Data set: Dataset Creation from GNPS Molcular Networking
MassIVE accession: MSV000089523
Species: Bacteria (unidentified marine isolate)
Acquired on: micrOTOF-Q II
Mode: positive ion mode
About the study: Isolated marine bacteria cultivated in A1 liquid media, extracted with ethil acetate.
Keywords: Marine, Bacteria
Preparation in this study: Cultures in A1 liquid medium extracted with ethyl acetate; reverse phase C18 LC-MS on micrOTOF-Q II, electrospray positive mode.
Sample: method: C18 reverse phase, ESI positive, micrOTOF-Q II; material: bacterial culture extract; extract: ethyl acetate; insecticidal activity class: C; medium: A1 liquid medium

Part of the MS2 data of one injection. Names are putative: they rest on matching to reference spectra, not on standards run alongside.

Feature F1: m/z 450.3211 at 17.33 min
- strong: 414.300 [C26H40NO3+]
- medium: 339.267 [C24H35O+],415.303
- weak: 105.068 [C8H9+],107.085 [C8H11+],109.100,119.085 [C9H11+],121.100,133.101 [C10H13+],321.257 [C24H33+],340.269,416.305,432.308
Call: Ion formula C26H44NO5+; adduct and structure open. Likely class: Steroids and steroid derivatives.

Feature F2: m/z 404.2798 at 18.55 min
- strong: 387.250 [C24H35O4+]
- medium: 351.228 [C24H31O2+],369.239 [C24H33O3+],388.261
- weak: 105.075,109.067,119.079,157.116,269.189,307.060,323.248,333.220,335.243,341.226,347.236,352.245 [C20H34NO4+],353.237,357.234,370.256,371.251,374.157,375.165,389.261
Call: Ion C24H38NO4+, likely [M+NH4]+ of C24H34O4; structure open. Likely class: Steroids and steroid derivatives.
Ranked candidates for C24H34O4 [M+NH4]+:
- Bufalin, CC12CCC(O)CC1CCC1C2CCC2(C)C(c3ccc(=O)oc3)CCC12O, p=9%
- 1,7-Dioxo-5beta-chol-2-en-24-oic acid, CC(CCC(=O)O)C1CCC2C3C(=O)CC4CC=CC(=O)C4(C)C3CCC12C, p=4%
- 7,12-Dioxochol-5-en-24-oic Acid, CC(CCC(=O)O)C1CCC2C3C(=O)C=C4CCCCC4(C)C3CC(=O)C12C, p=4%
- 3,12-Dioxo-5beta-chol-14-en-24-oic Acid, CC(CCC(=O)O)C1CC=C2C3CCC4CC(=O)CCC4(C)C3CC(=O)C21C, p=4%
- 3,12-Dioxochol-4-en-24-oic Acid, CC(CCC(=O)O)C1CCC2C3CCC4=CC(=O)CCC4(C)C3CC(=O)C12C, p=4%
- something else, p=75%

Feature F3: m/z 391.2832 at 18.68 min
- strong: 309.256 [C23H33+],355.262 [C24H35O2+],373.271 [C24H37O3+]
- medium: 105.067,107.085,310.259,337.251 [C24H33O+],356.265,374.275
- weak: 91.050,95.082,109.099,119.083,121.099,131.083,133.098,145.100 [C11H13+],319.241 [C24H31+],327.266 [C23H35O+],338.255,357.266
Call: [M+H]+ of 12-Ketolithocholic acid (C24H38O4); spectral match. C1CC(O)CC2CCC3C(CC(=O)C4(C)C(C(C)CCC(=O)O)CCC34)C12C. (Steroids and steroid derivatives)

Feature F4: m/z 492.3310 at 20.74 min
- strong: 414.299 [C26H40NO3+]
- medium: 339.268 [C24H35O+],415.303
- weak: 105.068,107.080,321.252,340.270,416.306
Call: Ion C28H46NO6+, likely [M+H]+ of C28H45NO6; structure open. Likely class: Steroids and steroid derivatives.
Ranked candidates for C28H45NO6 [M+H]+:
- CC(=O)OC1CCC2(C)C(CCC3C2CC(O)C2(C)C(C(C)CCC(=O)NCC(=O)O)CCC32)C1 (in silico), p=9%
- CC(=O)OC1CCC2(C)C(C1)CC(O)C1C2CCC2(C)C(C(C)CCC(=O)NCC(=O)O)CCC12 (in silico), p=3%
- something else, p=88%

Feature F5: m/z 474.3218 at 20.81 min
- strong: 414.296 [C26H40NO3+]
- medium: 109.060,121.062,330.133,339.266 [C24H35O+],350.304 [C22H40NO2+],386.281,415.309,457.275,459.284,472.296
- weak: 107.087,120.091,121.000,266.195 [C12H28NO5+],279.175,284.253,298.266,299.051,305.144,307.095,308.179,316.143,321.121,358.168,363.134,379.689,400.144,406.024,410.230,412.333,417.262 [C25H37O5+],418.242,437.254,455.198,455.333
Call: Ion formula C28H44NO5+; adduct and structure open. Another ion of the same compound would help confirm this.

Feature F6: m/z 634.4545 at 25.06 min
- strong: 617.428 [C33H61O10+],634.452
- medium: 291.232 [C19H31O2+],491.283 [C24H43O10+],618.424 [C32H60NO10+]
- weak: 107.093,121.066 [C8H9O+],133.090,292.235,301.131,309.194,335.255 [C21H35O3+],336.271,353.201,492.295,619.430,620.430,632.448
Call: Ion formula C33H64NO10+; adduct and structure open.

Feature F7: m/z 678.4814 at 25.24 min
- strong: 661.450 [C35H65O11+],678.478 [precursor]
- medium: 662.456
- weak: 121.066,133.083,291.233 [C19H31O2+],292.238,309.189 [C14H29O7+],335.254 [C21H35O3+],353.221 [C27H29+],535.308 [C26H47O11+],536.319,573.393,663.455
Call: Ion C35H68NO11+, likely [M+NH4]+ of C35H64O11; structure open.
Ranked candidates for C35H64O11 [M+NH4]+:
- CCCCCCCCCc1ccc(OCCOCCOCCOCCOCCOCCOCCOCCOCCOCCO)cc1, p=49%
- CC(C)CCCCCCc1ccc(OCCOCCOCCOCCOCCOCCOCCOCCOCCOCCO)cc1, p=4%
- CCCCCCCCCc1ccccc1OCCOCCOCCOCCOCCOCCOCCOCCOCCOCCO, p=4%
- CC(C)C(C)CC(C)(C)c1ccc(OCCOCCOCCOCCOCCOCCOCCOCCOCCOCCO)cc1, p=4%
- CCCCCCC(C)(C)c1ccc(OCCOCCOCCOCCOCCOCCOCCOCCOCCOCCO)cc1, p=4%
- something else, p=35%

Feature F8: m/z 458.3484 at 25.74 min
- strong: 315.178 [C16H27O6+]
- medium: 291.232,316.187,441.321 [C25H45O6+]
- weak: 121.062,271.156 [C14H23O5+],277.212,317.180,335.252,438.430,442.333
Call: Ion C25H48NO6+, likely [M+NH4]+ of C25H44O6; structure open.
Ranked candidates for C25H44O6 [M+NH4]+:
- CCCCCCC(C)(C)c1ccc(OCCOCCOCCOCCOCCO)cc1, p=26%
- CCCCCCCCCc1ccc(OCCOCCOCCOCCOCCO)cc1, p=11%
- CCCCCC(C)(CC)c1ccc(OCCOCCOCCOCCOCCO)cc1, p=4%
- something else, p=59%

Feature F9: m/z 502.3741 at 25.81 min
- strong: 291.231,359.206 [C18H31O7+],485.349 [C27H49O7+]
- medium: 360.209,486.350
- weak: 121.063 [C8H9O+],133.085,271.151 [C14H23O5+],292.237,315.183,335.257,502.372 [precursor]
Call: Ion C27H52NO7+, likely [M+NH4]+ of C27H48O7; structure open.
Ranked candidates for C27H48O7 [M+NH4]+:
- CCCCCCC(C)(C)c1ccc(OCCOCCOCCOCCOCCOCCO)cc1, p=16%
- CCCCCCCCCc1ccc(OCCOCCOCCOCCOCCOCCO)cc1, p=4%
- something else, p=80%

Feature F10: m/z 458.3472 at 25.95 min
- strong: 315.181 [C16H27O6+]
- medium: 121.065 [C8H9O+],291.232,316.184,441.322 [C25H45O6+]
- weak: 133.085,271.154,292.235,335.256,442.324
Call: Ion C25H48NO6+, likely [M+NH4]+ of C25H44O6; structure open.
Ranked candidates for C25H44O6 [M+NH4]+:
- CCCCCCC(C)(C)c1ccc(OCCOCCOCCOCCOCCO)cc1, p=26%
- CCCCCCCCCc1ccc(OCCOCCOCCOCCOCCO)cc1, p=11%
- CCCCCC(C)(CC)c1ccc(OCCOCCOCCOCCOCCO)cc1, p=4%
- something else, p=59%

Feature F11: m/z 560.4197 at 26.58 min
- strong: 403.230 [C20H35O8+],543.387 [C30H55O8+],544.387 [C29H54NO8+],560.413 [precursor]
- medium: 291.232 [C19H31O2+],305.244 [C20H33O2+],315.180 [C16H27O6+],349.277,404.236
- weak: 107.090,121.062,133.079,261.222 [C18H29O+],292.237,297.171,301.147,306.248,313.198 [C17H29O5+],316.176 [C15H26NO6+],317.239,321.237,331.254,335.254,337.199,341.196,343.218,359.204 [C18H31O7+],399.242,400.239,421.229,422.230,423.303,499.359 [C28H51O7+],545.394,557.403,558.388
Call: Ion formula C30H58NO8+; adduct and structure open.

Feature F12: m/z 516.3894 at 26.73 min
- strong: 305.244,359.203 [C18H31O7+],499.365 [C28H51O7+]
- medium: 121.063 [C8H9O+],291.227,306.255,335.260,355.214,360.212,373.215,500.366
- weak: 91.048,105.067,119.077,133.080,261.231,271.160,277.222,287.235,289.244,292.226,315.177 [C16H27O6+],331.257,344.193,345.201,349.269,361.197,411.294,433.157,481.353 [C28H49O6+],501.377,514.229,514.449
Call: Ion C28H54NO7+, likely [M+NH4]+ of C28H50O7; structure open.
Ranked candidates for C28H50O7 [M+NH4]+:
- CCCCCCCCCCc1ccc(OCCOCCOCCOCCOCCOCCO)cc1, p=19%
- something else, p=81%

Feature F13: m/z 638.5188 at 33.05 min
- strong: 621.492 [C34H69O9+],622.493,638.514 [precursor]
- medium: 339.320,371.230 [C16H35O9+]
- weak: 109.098,133.082,309.190,340.321,372.226,383.348,577.463 [C32H65O8+],623.504
Call: Ion formula C34H72NO9+; adduct and structure open.
